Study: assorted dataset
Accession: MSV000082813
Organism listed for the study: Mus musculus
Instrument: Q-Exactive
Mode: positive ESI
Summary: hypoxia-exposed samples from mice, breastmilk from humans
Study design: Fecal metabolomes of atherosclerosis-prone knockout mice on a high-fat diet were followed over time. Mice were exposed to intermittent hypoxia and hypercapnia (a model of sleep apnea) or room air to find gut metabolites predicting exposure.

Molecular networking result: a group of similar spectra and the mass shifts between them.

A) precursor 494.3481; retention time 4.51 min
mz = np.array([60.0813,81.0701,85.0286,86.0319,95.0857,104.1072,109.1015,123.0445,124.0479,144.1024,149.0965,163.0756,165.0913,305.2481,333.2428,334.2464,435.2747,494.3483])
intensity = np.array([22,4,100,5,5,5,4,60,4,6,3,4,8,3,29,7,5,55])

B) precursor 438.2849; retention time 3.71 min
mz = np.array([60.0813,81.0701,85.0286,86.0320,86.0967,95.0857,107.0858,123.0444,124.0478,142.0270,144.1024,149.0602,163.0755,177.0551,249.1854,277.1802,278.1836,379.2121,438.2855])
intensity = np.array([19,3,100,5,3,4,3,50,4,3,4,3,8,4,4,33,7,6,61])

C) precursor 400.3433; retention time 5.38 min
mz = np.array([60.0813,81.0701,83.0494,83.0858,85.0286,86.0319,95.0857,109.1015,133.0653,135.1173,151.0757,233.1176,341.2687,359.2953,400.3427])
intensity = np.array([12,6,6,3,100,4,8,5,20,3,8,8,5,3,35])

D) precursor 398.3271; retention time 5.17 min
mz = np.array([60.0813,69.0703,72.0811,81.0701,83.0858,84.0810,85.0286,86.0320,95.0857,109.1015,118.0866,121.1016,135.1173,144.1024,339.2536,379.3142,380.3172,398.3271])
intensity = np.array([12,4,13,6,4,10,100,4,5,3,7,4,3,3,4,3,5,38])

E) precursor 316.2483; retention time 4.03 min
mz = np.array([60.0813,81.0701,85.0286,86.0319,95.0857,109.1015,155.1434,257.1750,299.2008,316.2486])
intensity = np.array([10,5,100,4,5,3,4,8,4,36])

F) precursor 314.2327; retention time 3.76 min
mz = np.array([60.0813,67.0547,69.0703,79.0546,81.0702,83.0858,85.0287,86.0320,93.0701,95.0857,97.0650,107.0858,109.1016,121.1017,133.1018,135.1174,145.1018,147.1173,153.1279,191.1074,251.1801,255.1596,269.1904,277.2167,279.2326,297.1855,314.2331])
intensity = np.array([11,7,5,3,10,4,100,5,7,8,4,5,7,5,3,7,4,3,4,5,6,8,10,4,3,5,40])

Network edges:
E = F +H2 (2.0156)
D = E +C6H10 (82.0788)
C = E +C6H12 (84.0950)
B = E +C7H6O2 (122.0366)
A = B +C4H8 (56.0633)

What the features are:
E: Lipid: CAR 10:0 (C17H33NO4, [M+H]+). Branching and the place of the chain on the backbone are not determined.
F: Assigned ions: 95.0857 C7H11+, 85.0287 C4H5O2+, 81.0702 C6H9+, 60.0813 C3H10N+. acylcarnitine; CAR 10:1; C17H31NO4; [M+H]+.
D: acylcarnitine; CAR 16:1; C23H43NO4; [M+H]+.
C: [M+H]+ of CAR 16:0, C23H45NO4 (rule-based lipid annotation).
B: Assigned ions: 379.2121 C21H31O6+, 277.1802 C17H25O3+, 163.0755 C10H11O2+, 123.0444 C7H7O2+, 85.0286 C4H5O2+, 60.0813 C3H10N+. Fragments are those of a acylcarnitine. Mass fits CAR 17:4;O2, C24H39NO6, as [M+H]+. The places of the oxygens and of any double bond are not determined.
A: Assigned ions: 333.2428 C21H33O3+, 123.0445 C7H7O2+, 85.0286 C4H5O2+. Fragments are those of a acylcarnitine. Mass fits CAR 21:4;O2, C28H47NO6, as [M+H]+. Only the carbons, unsaturation and extra oxygens of the chain are known.
